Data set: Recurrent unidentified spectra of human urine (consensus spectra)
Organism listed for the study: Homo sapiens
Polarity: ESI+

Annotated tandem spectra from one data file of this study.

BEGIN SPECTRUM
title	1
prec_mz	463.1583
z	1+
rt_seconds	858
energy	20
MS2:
(106.9404, 2)
(195.0080, 2)
(269.0341, 4)
(287.0898, 4) <C14H16NaO5+>
(287.1258, 100) <C15H20NaO4+>
(295.0508, 2)
(382.9908, 2)
(404.4616, 2)
(422.0886, 3)
(463.1595, 5) <precursor>
END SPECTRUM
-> The ion is C21H28NaO10+. Confidence 0.93.

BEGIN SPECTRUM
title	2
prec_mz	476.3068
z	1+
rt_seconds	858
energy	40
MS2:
(84.0808, 6)
(85.0887, 5)
(87.0440, 8) <C4H7O2+>
(89.0599, 100) <C4H9O2+>
(112.1122, 33)
(113.1152, 6)
(133.0861, 32) <C6H13O3+>
(178.2275, 11)
(300.1230, 7)
(440.0633, 4)
END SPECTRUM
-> The ion is C20H46NO11+. Confidence 0.95.

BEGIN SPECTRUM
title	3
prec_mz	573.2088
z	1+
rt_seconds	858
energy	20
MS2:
(191.9010, 4)
(269.0339, 4)
(351.1713, 10) <C21H23N2O3+>
(366.1189, 14) <C17H20NO8+>
(397.1559, 8) <C25H21N2O3+>
(397.1771, 100) <C22H25N2O5+>
(509.1929, 22) <C27H29N2O8+ (loss of CH2O2 + H2O)>
(527.2032, 46) <C27H31N2O9+ (loss of CH2O2)>
(555.1984, 78) <C28H31N2O10+ (loss of H2O)>
(573.2097, 94) <precursor>
END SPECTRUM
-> The ion is C28H33N2O11+. Confidence 0.99.

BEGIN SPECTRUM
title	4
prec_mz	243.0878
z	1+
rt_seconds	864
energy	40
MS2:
(57.0448, 4) <C2H5N2+>
(83.0242, 5) <C3H3N2O+>
(132.0446, 3)
(158.0476, 13) <C9H6N2O+•>
(159.0554, 7) <C9H7N2O+ (loss of C3H4N2O)>
(173.0710, 100) <C10H9N2O+ (loss of C2H2N2O)>
(175.0867, 5) <C10H11N2O+ (loss of C2N2O)>
(201.0663, 3)
(228.0644, 4)
(243.0880, 8) <precursor>
END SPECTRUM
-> Likely formula C12H10N4O2 ([M+H]+, ion C12H11N4O2+). Confidence 0.94.

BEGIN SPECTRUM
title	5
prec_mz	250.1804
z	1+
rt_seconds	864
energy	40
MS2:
(56.9648, 5)
(58.0653, 100) <C3H8N+>
(84.9597, 4)
(120.0807, 5) <C8H10N+>
(125.0232, 5)
(189.9718, 4)
(198.0237, 4)
(199.0256, 5)
(204.1020, 5)
(207.9822, 4)
END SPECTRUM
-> Likely formula C15H23NO2 ([M+H]+, ion C15H24NO2+). Confidence 0.93.
Chance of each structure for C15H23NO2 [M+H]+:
  N,O-Desmethyltramadol, CN(C)CC1CCCCC1(O)c1cccc(O)c1 (0.43)
  COc1cccc(C2(O)CCCC2CN(C)C)c1 (0.03)
  not listed (0.54)

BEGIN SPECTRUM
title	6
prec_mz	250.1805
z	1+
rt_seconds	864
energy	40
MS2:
(56.9648, 5)
(58.0653, 100) <C3H8N+>
(84.9596, 6)
(189.9716, 7)
(191.0394, 4)
(199.0240, 5)
(199.9218, 4)
(207.9824, 6)
(226.9275, 8)
(227.9255, 4)
END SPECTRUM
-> Likely formula C15H23NO2 ([M+H]+, ion C15H24NO2+). Confidence 0.94.
Chance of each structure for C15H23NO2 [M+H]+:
  N,O-Desmethyltramadol, CN(C)CC1CCCCC1(O)c1cccc(O)c1 (0.44)
  COc1cccc(C2(O)CCCC2CN(C)C)c1 (0.03)
  not listed (0.53)

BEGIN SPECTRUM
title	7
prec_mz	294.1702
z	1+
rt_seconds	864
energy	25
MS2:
(84.0810, 32) <C5H10N+>
(102.0915, 100) <C5H12NO+>
(130.0651, 10) <C9H8N+>
(160.0279, 10)
(193.0862, 20) <C11H13O3+>
(204.0906, 15)
(253.1220, 18)
(271.1331, 51)
(289.1436, 11)
(294.1696, 61) <precursor>
END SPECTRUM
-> The ion is C16H24NO4+. Confidence 0.99.

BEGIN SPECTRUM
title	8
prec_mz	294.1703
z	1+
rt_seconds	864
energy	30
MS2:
(84.0810, 43) <C5H10N+>
(102.0915, 100) <C5H12NO+>
(142.0177, 10)
(149.0600, 18) <C9H9O2+>
(160.0282, 11)
(193.0862, 13) <C11H13O3+>
(204.0911, 15)
(253.1224, 7)
(271.1331, 16)
(294.1697, 13) <precursor>
END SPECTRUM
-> The ion is C16H24NO4+. Confidence 0.99.

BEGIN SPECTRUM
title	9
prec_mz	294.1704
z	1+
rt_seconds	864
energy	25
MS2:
(84.0810, 32) <C5H10N+>
(102.0916, 100) <C5H12NO+>
(149.0601, 8) <C9H9O2+>
(193.0860, 15) <C11H13O3+>
(204.0909, 4)
(223.9041, 4)
(253.1229, 7)
(271.1331, 16)
(276.1599, 6) <C16H22NO3+ (loss of H2O)>
(294.1702, 45) <precursor>
END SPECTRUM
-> The ion is C16H24NO4+. Confidence 0.99.

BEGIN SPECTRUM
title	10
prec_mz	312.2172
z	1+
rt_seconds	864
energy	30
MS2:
(60.0809, 11) <C3H10N+>
(85.0286, 100) <C4H5O2+>
(109.1010, 10) <C8H13+>
(114.0661, 5)
(137.0595, 6) <C8H9O2+>
(144.1019, 6) <C7H14NO2+>
(221.0628, 7)
(271.0952, 9)
(288.9281, 6)
(312.2170, 14) <precursor>
END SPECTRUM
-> [M+H]+ of CAR 10:2, C17H29NO4 (rule-based lipid annotation).

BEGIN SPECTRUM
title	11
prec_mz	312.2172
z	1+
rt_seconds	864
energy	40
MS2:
(60.0808, 7) <C3H10N+>
(81.0698, 6) <C6H9+>
(84.9597, 4)
(85.0286, 100) <C4H5O2+>
(91.0542, 4)
(109.1011, 5) <C8H13+>
(137.0596, 5) <C8H9O2+>
(175.0574, 4)
(211.0991, 6)
(221.0630, 5)
END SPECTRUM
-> The ion is C17H30NO4+. Class: Fatty Acyls. Confidence 1.00.

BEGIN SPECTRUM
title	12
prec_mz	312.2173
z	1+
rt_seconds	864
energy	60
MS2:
(56.9649, 9)
(60.0810, 7) <C3H10N+>
(67.0544, 9) <C5H7+>
(81.0701, 8) <C6H9+>
(84.0807, 4)
(84.9599, 9)
(85.0286, 100) <C4H5O2+>
(91.0542, 6) <C7H7+>
(175.0577, 6)
(211.0987, 4)
END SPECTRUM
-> The ion is C17H30NO4+. Confidence 1.00.

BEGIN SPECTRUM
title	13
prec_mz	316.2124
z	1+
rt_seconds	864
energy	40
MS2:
(84.9600, 20)
(85.0285, 10) <C4H5O2+>
(95.0858, 100) <C7H11+>
(109.0649, 7) <C7H9O+>
(113.0964, 52) <C7H13O+>
(178.2267, 12)
(188.1156, 17)
(195.9095, 14)
(213.9200, 10)
(223.9042, 10)
END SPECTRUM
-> The ion is C16H30NO5+. Confidence 0.98.

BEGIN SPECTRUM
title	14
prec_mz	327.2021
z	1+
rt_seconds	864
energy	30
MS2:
(86.0966, 3)
(89.0601, 100) <C4H9O2+>
(133.0863, 29) <C6H13O3+>
(134.0603, 4)
(137.0599, 3)
(223.0062, 4)
(253.1263, 10)
(266.9955, 4)
(280.9057, 4)
(285.0060, 11)
END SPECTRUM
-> Best structure, with high confidence: heptaethylene glycol, OCCOCCOCCOCCOCCOCCOCCO (C14H30O8, [M+H]+). Confidence 0.94.
Chance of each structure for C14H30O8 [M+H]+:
  heptaethylene glycol, OCCOCCOCCOCCOCCOCCOCCO (0.94)
  not listed (0.06)

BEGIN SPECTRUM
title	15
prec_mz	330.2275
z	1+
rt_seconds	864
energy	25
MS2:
(85.0286, 83) <C4H5O2+>
(109.1013, 17) <C8H13+>
(123.1170, 15) <C9H15+>
(133.1014, 20) <C10H13+>
(151.1120, 21) <C10H15O+>
(157.0493, 10) <C7H9O4+>
(191.1065, 12)
(248.9013, 9)
(253.1435, 20) <C14H21O4+ (loss of C3H11NO)>
(330.2274, 100) <precursor>
END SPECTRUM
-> Lipid: CAR 10:1;O (C17H31NO5, [M+H]+).

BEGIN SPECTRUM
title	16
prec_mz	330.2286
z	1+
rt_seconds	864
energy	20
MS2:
(60.0809, 4) <C3H10N+>
(85.0288, 13) <C4H5O2+>
(122.0273, 9)
(133.1013, 5) <C10H13+>
(151.1118, 8) <C10H15O+>
(191.1069, 9)
(209.1177, 7)
(253.1436, 9) <C14H21O4+ (loss of C3H11NO)>
(266.8735, 4)
(330.2281, 100) <precursor>
END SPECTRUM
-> CAR 10:1;O, C17H31NO5, [M+H]+; acylcarnitine by its class-specific fragments.

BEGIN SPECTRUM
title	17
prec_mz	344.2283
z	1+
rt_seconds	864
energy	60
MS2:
(56.9648, 16)
(67.0542, 15) <C5H7+>
(72.0808, 17)
(85.0286, 100) <C4H5O2+>
(86.0966, 23)
(89.0599, 78) <C4H9O2+>
(91.0541, 19) <C7H7+>
(95.0855, 13) <C7H11+>
(109.1011, 16) <C8H13+>
(119.0854, 15) <C9H11+>
END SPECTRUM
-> The ion is C14H34NO8+. Confidence 0.99.

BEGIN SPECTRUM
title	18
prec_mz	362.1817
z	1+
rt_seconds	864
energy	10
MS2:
(151.1121, 13) <C10H15O+>
(169.1226, 100) <C10H17O2+>
(178.2249, 4)
(212.0836, 3)
(327.1443, 12) <C16H23O7+ (loss of H2O + NH3)>
(327.3932, 2)
(334.2300, 2)
(339.0760, 3)
(345.1553, 19) <C16H25O8+ (loss of NH3)>
(362.1829, 8) <precursor>
END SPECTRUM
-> Likely formula C16H24O8 ([M+NH4]+, ion C16H28NO8+). Confidence 0.97.

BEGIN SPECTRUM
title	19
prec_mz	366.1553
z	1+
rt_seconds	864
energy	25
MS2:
(60.0809, 4)
(81.0338, 100) <C5H5O+>
(85.0286, 8) <C4H5O2+>
(125.0236, 3)
(136.0759, 3)
(144.1021, 4)
(190.0856, 7) <C11H12NO2+>
(207.1131, 4)
(209.0446, 4) <C10H9O5+>
(366.1553, 47) <precursor>
END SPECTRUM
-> The ion is C18H24NO7+. Confidence 0.96.

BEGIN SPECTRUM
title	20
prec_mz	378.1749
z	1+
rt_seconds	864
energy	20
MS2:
(107.0858, 4) <C8H11+>
(122.0272, 14)
(131.0856, 7) <C10H11+>
(149.0962, 25) <C10H13O+>
(167.1068, 71) <C10H15O2+>
(185.1174, 100) <C10H17O3+>
(202.0861, 5) <C12H12NO2+>
(203.0704, 5) <C12H11O3+>
(270.0705, 5)
(291.1353, 7)
END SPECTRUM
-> Likely formula C16H24O9 ([M+NH4]+, ion C16H28NO9+). Confidence 0.98.

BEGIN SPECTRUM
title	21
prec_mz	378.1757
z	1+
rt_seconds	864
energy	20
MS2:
(107.0860, 8) <C8H11+>
(122.0274, 9)
(139.1118, 7) <C9H15O+>
(149.0962, 27) <C10H13O+>
(167.1069, 67) <C10H15O2+>
(178.2254, 10)
(185.1176, 100) <C10H17O3+>
(291.1348, 20)
(335.1244, 12)
(355.0487, 7)
END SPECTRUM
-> Likely formula C16H24O9 ([M+NH4]+, ion C16H28NO9+). Confidence 0.98.

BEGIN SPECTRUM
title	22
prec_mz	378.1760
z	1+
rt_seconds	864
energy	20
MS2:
(107.0858, 11) <C8H11+>
(122.0273, 11)
(149.0963, 29) <C10H13O+>
(167.1069, 67) <C10H15O2+>
(185.1176, 100) <C10H17O3+>
(203.0706, 8) <C12H11O3+>
(222.8260, 5)
(270.0680, 7)
(335.1247, 8)
(352.3237, 5)
END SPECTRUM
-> Likely formula C16H24O9 ([M+NH4]+, ion C16H28NO9+). Confidence 0.96.

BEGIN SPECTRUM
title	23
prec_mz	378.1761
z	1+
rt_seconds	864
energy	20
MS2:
(107.0859, 12) <C8H11+>
(135.9806, 6)
(149.0965, 35) <C10H13O+>
(167.1071, 77) <C10H15O2+>
(185.1176, 100) <C10H17O3+>
(210.1957, 6)
(236.2681, 6)
(273.1251, 7)
(296.1906, 7)
(316.6821, 7)
END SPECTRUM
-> Likely formula C16H24O9 ([M+NH4]+, ion C16H28NO9+). Confidence 0.95.

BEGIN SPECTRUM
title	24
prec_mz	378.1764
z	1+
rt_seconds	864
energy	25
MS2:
(107.0856, 22) <C8H11+>
(121.1013, 15) <C9H13+>
(131.0855, 20) <C10H11+>
(136.0482, 23)
(149.0963, 73) <C10H13O+>
(167.1068, 81) <C10H15O2+>
(175.0867, 11)
(185.1174, 100) <C10H17O3+>
(202.0856, 14) <C12H12NO2+>
(291.1341, 19)
END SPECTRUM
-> Likely formula C16H24O9 ([M+NH4]+, ion C16H28NO9+). Confidence 0.96.

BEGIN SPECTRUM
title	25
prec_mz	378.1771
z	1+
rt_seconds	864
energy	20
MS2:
(107.0856, 10) <C8H11+>
(131.0857, 6) <C10H11+>
(149.0962, 22) <C10H13O+>
(167.1070, 64) <C10H15O2+>
(185.1175, 100) <C10H17O3+>
(202.0859, 4) <C12H12NO2+>
(203.0706, 6) <C12H11O3+>
(291.1345, 4)
(335.1248, 5)
(355.0482, 6)
END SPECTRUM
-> Likely formula C16H24O9 ([M+NH4]+, ion C16H28NO9+). Confidence 0.98.

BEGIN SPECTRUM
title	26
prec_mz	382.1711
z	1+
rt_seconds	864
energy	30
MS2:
(97.1015, 25) <C7H13+>
(125.0962, 18) <C8H13O+>
(143.1070, 100) <C8H15O2+>
(148.0043, 7)
(171.1020, 74) <C9H15O3+>
(189.1126, 49) <C9H17O4+>
(205.0860, 11) <C12H13O3+>
(206.0897, 12)
(206.1178, 8) <C12H16NO2+>
(207.0996, 13)
END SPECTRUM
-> Likely formula C15H24O10 ([M+NH4]+, ion C15H28NO10+). Confidence 0.92.

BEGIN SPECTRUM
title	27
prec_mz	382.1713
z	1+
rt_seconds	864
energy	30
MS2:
(97.1013, 21) <C7H13+>
(125.0964, 14) <C8H13O+>
(136.0484, 15)
(143.1070, 100) <C8H15O2+>
(171.1019, 55) <C9H15O3+>
(178.2281, 10)
(189.1125, 37) <C9H17O4+>
(207.0994, 9)
(269.1120, 7)
(328.7111, 6)
END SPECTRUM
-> Likely formula C15H24O10 ([M+NH4]+, ion C15H28NO10+). Confidence 0.92.

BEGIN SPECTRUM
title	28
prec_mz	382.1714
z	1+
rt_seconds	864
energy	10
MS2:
(143.1069, 6) <C8H15O2+>
(171.1021, 100) <C9H15O3+>
(189.1126, 71) <C9H17O4+>
(206.1395, 12) <C9H20NO4+>
(207.1001, 4)
(310.1851, 4)
(348.9485, 4)
(358.8791, 4)
(359.8261, 4)
(382.1716, 15) <precursor>
END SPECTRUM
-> Likely formula C15H24O10 ([M+NH4]+, ion C15H28NO10+). Confidence 0.96.

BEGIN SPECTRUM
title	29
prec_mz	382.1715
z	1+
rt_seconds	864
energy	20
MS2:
(136.0484, 11)
(139.0672, 5)
(143.1069, 28) <C8H15O2+>
(171.1019, 100) <C9H15O3+>
(178.2149, 5)
(189.1126, 61) <C9H17O4+>
(206.0814, 8) <C11H12NO3+>
(206.1181, 10) <C12H16NO2+>
(207.0658, 7) <C11H11O4+>
(207.0997, 23)
END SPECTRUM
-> Likely formula C15H24O10 ([M+NH4]+, ion C15H28NO10+). Confidence 0.94.

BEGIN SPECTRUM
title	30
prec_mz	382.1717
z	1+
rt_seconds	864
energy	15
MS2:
(143.1071, 12) <C8H15O2+>
(171.1019, 100) <C9H15O3+>
(189.1125, 66) <C9H17O4+>
(206.0898, 4)
(206.1395, 7) <C9H20NO4+>
(207.0995, 7)
(266.0358, 9)
(278.0357, 4)
(358.8254, 4)
(359.8264, 6)
END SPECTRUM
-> Likely formula C15H24O10 ([M+NH4]+, ion C15H28NO10+). Confidence 0.95.

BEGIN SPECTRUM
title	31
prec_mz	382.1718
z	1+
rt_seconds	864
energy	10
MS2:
(143.1070, 7) <C8H15O2+>
(171.1021, 100) <C9H15O3+>
(189.1126, 73) <C9H17O4+>
(206.1385, 13) <C9H20NO4+>
(252.1997, 2)
(341.0910, 2)
(342.0089, 5)
(358.8257, 3)
(359.8266, 6)
(382.1719, 13) <precursor>
END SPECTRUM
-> Likely formula C15H24O10 ([M+NH4]+, ion C15H28NO10+). Confidence 0.96.

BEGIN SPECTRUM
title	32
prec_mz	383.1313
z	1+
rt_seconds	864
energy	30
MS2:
(81.0695, 5) <C6H9+>
(139.0386, 8) <C7H7O3+>
(189.0883, 3)
(199.0212, 8) <C6H8NaO6+>
(205.0857, 3)
(207.0650, 31) <C11H11O4+>
(207.0990, 100) <C10H16NaO3+>
(208.0684, 2)
(208.1035, 7)
(383.1315, 5) <precursor>
END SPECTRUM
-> Likely formula C16H24O9 ([M+Na]+, ion C16H24NaO9+). Confidence 0.96.
Chance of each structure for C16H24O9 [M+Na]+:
  CC(=CC1C(C(=O)OC2OC(C(=O)O)C(O)C(O)C2O)C1(C)C)CO (0.11)
  not listed (0.89)

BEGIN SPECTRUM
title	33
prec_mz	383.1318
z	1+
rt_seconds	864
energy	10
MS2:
(87.0443, 22) <C4H7O2+>
(89.0599, 18) <C4H9O2+>
(103.0755, 7) <C5H11O2+>
(131.0704, 17) <C6H11O3+>
(133.0861, 24) <C6H13O3+>
(175.0968, 19) <C8H15O4+>
(177.1123, 8) <C8H17O4+>
(207.0993, 89) <C10H16NaO3+>
(219.1233, 7) <C10H19O5+>
(383.1312, 100) <precursor>
END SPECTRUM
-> Likely formula C16H24O9 ([M+Na]+, ion C16H24NaO9+). Confidence 0.91.

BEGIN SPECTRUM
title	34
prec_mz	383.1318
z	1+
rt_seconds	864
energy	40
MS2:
(59.0491, 12) <C3H7O+>
(81.0699, 10) <C6H9+>
(87.0442, 97) <C4H7O2+>
(89.0599, 31) <C4H9O2+>
(103.0389, 7) <C4H7O3+>
(131.0702, 8) <C6H11O3+>
(183.1493, 12)
(207.0650, 22) <C11H11O4+>
(207.0993, 100) <C10H16NaO3+>
(271.1983, 6)
END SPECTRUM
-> Likely formula C16H24O9 ([M+Na]+, ion C16H24NaO9+). Confidence 0.90.

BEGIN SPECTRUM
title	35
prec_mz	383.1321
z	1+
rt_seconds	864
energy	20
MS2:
(87.0443, 12) <C4H7O2+>
(89.0600, 8) <C4H9O2+>
(131.0705, 4) <C6H11O3+>
(133.0861, 6) <C6H13O3+>
(175.0968, 3)
(207.0658, 3)
(207.0995, 100) <C10H16NaO3+>
(383.1323, 10) <precursor>
END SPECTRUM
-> Likely formula C16H24O9 ([M+Na]+, ion C16H24NaO9+). Confidence 0.94.

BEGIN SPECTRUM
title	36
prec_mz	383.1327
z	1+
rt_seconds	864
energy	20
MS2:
(87.0442, 5) <C4H7O2+>
(157.9651, 2)
(199.0218, 2)
(207.0655, 2)
(207.0997, 100) <C10H16NaO3+>
(217.0325, 2)
(236.7816, 2)
(290.0503, 1)
(355.1926, 1)
(383.1320, 5) <precursor>
END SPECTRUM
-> Likely formula C16H24O9 ([M+Na]+, ion C16H24NaO9+). Confidence 0.98.
Chance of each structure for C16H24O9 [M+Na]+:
  CC(=CC1C(C(=O)OC2OC(C(=O)O)C(O)C(O)C2O)C1(C)C)CO (0.12)
  not listed (0.88)

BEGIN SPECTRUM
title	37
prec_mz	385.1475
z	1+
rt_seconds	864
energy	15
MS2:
(191.1068, 3)
(191.1431, 2)
(199.0215, 7) <C6H8NaO6+>
(209.1151, 100) <C10H18NaO3+>
(367.1375, 2)
(385.1463, 54) <precursor>
END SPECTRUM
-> Likely formula C16H26O9 ([M+Na]+, ion C16H26NaO9+). Confidence 0.98.

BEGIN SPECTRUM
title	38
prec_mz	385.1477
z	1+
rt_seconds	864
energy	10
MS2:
(191.1070, 3) <C12H15O2+>
(199.0219, 2) <C6H8NaO6+>
(208.1336, 3)
(209.0815, 5) <C11H13O4+>
(209.1154, 46) <C10H18NaO3+>
(209.1370, 3)
(209.1536, 3) <C13H21O2+>
(283.0274, 1)
(367.1380, 1)
(385.1469, 100) <precursor>
END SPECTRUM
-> Likely formula C16H26O9 ([M+Na]+, ion C16H26NaO9+). Confidence 0.94.
